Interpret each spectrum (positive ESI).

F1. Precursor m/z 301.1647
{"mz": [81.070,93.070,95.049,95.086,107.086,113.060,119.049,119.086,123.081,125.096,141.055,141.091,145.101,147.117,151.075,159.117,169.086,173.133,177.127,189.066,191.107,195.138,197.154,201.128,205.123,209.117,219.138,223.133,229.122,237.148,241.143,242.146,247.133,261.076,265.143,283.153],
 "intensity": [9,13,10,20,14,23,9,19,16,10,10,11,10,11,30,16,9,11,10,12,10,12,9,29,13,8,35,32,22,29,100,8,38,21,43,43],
 "ann": ["C6H9+","C7H9+","C6H7O+","C7H11+","C8H11+ (loss of C7H14O6)","C6H9O2+ (loss of C9H16O4)","C8H7O+ (loss of C7H18O5)","C9H11+ (loss of C6H14O6)","C8H11O+ (loss of C7H14O5)","C8H13O+ (loss of C7H12O5)","C7H9O3+ (loss of C8H16O3)","C8H13O2+ (loss of C7H12O4)","C11H13+ (loss of C4H12O6)","C11H15+ (loss of C4H10O6)","C9H11O2+ (loss of C6H14O4)","C12H15+ (loss of C3H10O6)","C9H13O3+ (loss of C6H12O3)","C13H17+ (loss of C2H8O6)","C12H17O+ (loss of C3H8O5)","","C12H15O2+ (loss of C3H10O4)","C12H19O2+ (loss of C3H6O4)","C12H21O2+ (loss of C3H4O4)","C14H17O+ (loss of CH8O5)","C13H17O2+ (loss of C2H8O4)","C12H17O3+ (loss of C3H8O3)","C14H19O2+ (loss of CH6O4)","C13H19O3+ (loss of C2H6O3)","C15H17O2+ (loss of H8O4)","C14H21O3+ (loss of CH2O2 + H2O)","C13H21O4+ (loss of C2H4O2)","","C15H19O3+ (loss of 3 H2O)","","C15H21O4+ (loss of 2 H2O)",""]}
Best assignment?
Composition C15H25O6+; not identified further. (p = 0.95). RT 279 s.

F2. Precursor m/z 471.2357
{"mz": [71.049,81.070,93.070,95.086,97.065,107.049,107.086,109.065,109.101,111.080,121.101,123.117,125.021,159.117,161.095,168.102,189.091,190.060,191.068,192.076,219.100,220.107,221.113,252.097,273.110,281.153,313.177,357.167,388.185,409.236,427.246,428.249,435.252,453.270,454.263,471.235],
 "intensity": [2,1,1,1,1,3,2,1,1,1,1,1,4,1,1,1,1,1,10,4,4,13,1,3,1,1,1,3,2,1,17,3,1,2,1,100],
 "ann": ["C4H7O+","C6H9+","C7H9+","C7H11+","C6H9O+","C7H7O+","C8H11+","C7H9O+","C8H13+","C7H11O+","","C9H15+","C4H6NaO3+","C12H15+","C11H13O+","","C12H13O2+","","C9H12NaO3+","","C11H16NaO3+","","","","C14H18NaO4+ (loss of C11H18O3)","C19H21O2+ (loss of C6H15NaO5)","C18H26NaO3+ (loss of C7H10O4)","C19H26NaO5+ (loss of C6H10O2)","C20H29NaO6+•","C24H34NaO4+ (loss of CH2O3)","C24H36NaO5+ (loss of CO2)","","","","","C25H36NaO7+ (precursor)"]}
Best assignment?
C25H36NaO7+; most likely C25H36O7 as [M+Na]+. No structure assigned. (p = 0.98). RT 280 s.

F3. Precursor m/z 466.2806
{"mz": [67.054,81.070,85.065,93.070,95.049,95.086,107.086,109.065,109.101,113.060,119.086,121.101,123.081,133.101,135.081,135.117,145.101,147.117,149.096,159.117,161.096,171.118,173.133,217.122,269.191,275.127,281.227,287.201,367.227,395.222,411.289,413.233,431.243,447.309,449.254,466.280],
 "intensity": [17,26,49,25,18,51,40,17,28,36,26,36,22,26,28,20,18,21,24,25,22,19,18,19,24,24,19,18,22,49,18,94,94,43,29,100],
 "ann": ["C5H7+","C6H9+","C5H9O+","C7H9+","C6H7O+","C7H11+","C8H11+","C7H9O+","C8H13+","C6H9O2+","C9H11+","","C8H11O+","C10H13+","C9H11O+","C10H15+","C11H13+","C11H15+","C10H13O+","C12H15+","C11H13O+","C13H15+","C13H17+","C14H17O2+","C19H25O+ (loss of C6H15NO6)","C16H19O4+ (loss of C9H21NO3)","C21H29+ (loss of C4H11NO7)","C19H27O2+ (loss of C6H13NO5)","C24H31O3+ (loss of CH9NO4)","C25H31O4+ (loss of H9NO3)","","C25H33O5+ (loss of 2 H2O + NH3)","C25H35O6+ (loss of H2O + NH3)","","C25H37O7+ (loss of NH3)","C25H40NO7+ (precursor)"]}
Which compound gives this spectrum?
C25H40NO7+; most likely C25H36O7 as [M+NH4]+. No structure assigned. (p = 0.96). RT 280 s.

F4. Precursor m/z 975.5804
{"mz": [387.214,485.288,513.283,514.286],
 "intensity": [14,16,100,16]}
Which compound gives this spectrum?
No annotation. RT 286 s.

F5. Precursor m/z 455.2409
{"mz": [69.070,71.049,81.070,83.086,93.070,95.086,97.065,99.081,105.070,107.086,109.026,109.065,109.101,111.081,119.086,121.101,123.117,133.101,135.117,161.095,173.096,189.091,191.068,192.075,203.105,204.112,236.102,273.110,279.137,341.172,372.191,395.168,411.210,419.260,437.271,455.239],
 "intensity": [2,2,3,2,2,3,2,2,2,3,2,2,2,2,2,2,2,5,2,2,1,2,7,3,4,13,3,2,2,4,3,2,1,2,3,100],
 "ann": ["C5H9+","C4H7O+","C6H9+","C6H11+","C7H9+","C7H11+","C6H9O+","C6H11O+","C8H9+","C8H11+","C4H6NaO2+","C7H9O+","C8H13+","C7H11O+","C9H11+","","C9H15+","C10H13+","C10H15+","","C12H13O+","C12H13O2+","C9H12NaO3+","","C11H16NaO2+","","","C14H18NaO4+ (loss of C11H18O2)","","C19H26NaO4+ (loss of C6H10O2)","C20H29NaO5+•","","","","","C25H36NaO6+ (precursor)"]}
Identity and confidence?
C25H36NaO6+; most likely C25H36O6 as [M+Na]+. No structure assigned. (p = 0.90). RT 304 s.

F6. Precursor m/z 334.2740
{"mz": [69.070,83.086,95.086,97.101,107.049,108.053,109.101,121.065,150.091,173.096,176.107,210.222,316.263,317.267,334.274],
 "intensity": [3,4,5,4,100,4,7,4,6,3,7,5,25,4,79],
 "ann": ["C5H9+","C6H11+","C7H11+","C7H13+","C7H7O+","","C8H13+","C8H9O+","C9H12NO+ (loss of C12H24O)","C12H13O+ (loss of C9H23NO)","C11H14NO+ (loss of C10H22O)","C14H28N+ (loss of C7H8O2)","C21H34NO+ (loss of H2O)","","C21H36NO2+ (precursor)"]}
Best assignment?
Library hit: 4-[(E)-3-Hydroxy-8,10-dimethyl-2-(methylamino)dodec-6-enyl]phenol; C21H35NO2; [M+H]+; CNC(Cc1ccc(O)cc1)C(O)CCC=CC(C)CC(C)CC. Chain isomers are possible. RT 315 s.

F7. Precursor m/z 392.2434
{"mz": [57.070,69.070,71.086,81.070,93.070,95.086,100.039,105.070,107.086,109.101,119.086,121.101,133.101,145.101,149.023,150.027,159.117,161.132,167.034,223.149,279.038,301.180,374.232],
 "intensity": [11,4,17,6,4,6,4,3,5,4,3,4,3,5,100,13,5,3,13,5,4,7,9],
 "ann": ["C4H9+","","C5H11+","C6H9+","","C7H11+","","","C8H11+","C8H13+","","","","C11H13+","C8H5O3+","","C12H15+","","C8H7O4+","","","C19H25O3+ (loss of C3H9NO2)","C22H32NO4+ (loss of H2O)"]}
Best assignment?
Composition C22H34NO5+; not identified further. (p = 1.00). RT 315 s.

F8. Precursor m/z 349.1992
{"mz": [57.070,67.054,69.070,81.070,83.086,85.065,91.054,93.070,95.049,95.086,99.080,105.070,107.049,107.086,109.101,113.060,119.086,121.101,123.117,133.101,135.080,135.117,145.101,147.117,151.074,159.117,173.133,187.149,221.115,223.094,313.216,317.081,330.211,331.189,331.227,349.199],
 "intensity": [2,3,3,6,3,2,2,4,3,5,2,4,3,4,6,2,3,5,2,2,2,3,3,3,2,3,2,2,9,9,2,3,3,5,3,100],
 "ann": ["C4H9+","C5H7+","C5H9+","C6H9+","C6H11+","C5H9O+","C7H7+","C7H9+","C6H7O+","C7H11+","C6H11O+","C8H9+","C7H7O+","C8H11+","C8H13+","C6H9O2+","C9H11+","","C9H15+","C10H13+","C9H11O+","C10H15+","C11H13+","C11H15+","","C12H15+ (loss of C6H15NaO5)","C13H17+ (loss of C5H13NaO5)","C14H19+ (loss of C4H11NaO5)","C11H18NaO3+ (loss of C7H12O2)","C10H16NaO4+ (loss of C8H14O)","","","","C18H28NaO4+ (loss of H2O)","","C18H30NaO5+ (precursor)"]}
Annotation?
C18H30NaO5+; most likely C18H30O5 as [M+Na]+. No structure assigned. (p = 0.94). RT 322 s.

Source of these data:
Organism: Alternaria
Instrument: Q Exactive
Study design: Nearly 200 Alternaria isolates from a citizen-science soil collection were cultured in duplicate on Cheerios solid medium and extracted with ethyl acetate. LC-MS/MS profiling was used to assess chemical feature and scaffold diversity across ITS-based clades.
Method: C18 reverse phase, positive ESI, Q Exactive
Time: 3 weeks
Extract: ethyl acetate
Material: fungal culture extract
Study: Chemical and Genetic Fungal Diversity
Tags: LCMS, ALTERNARIA
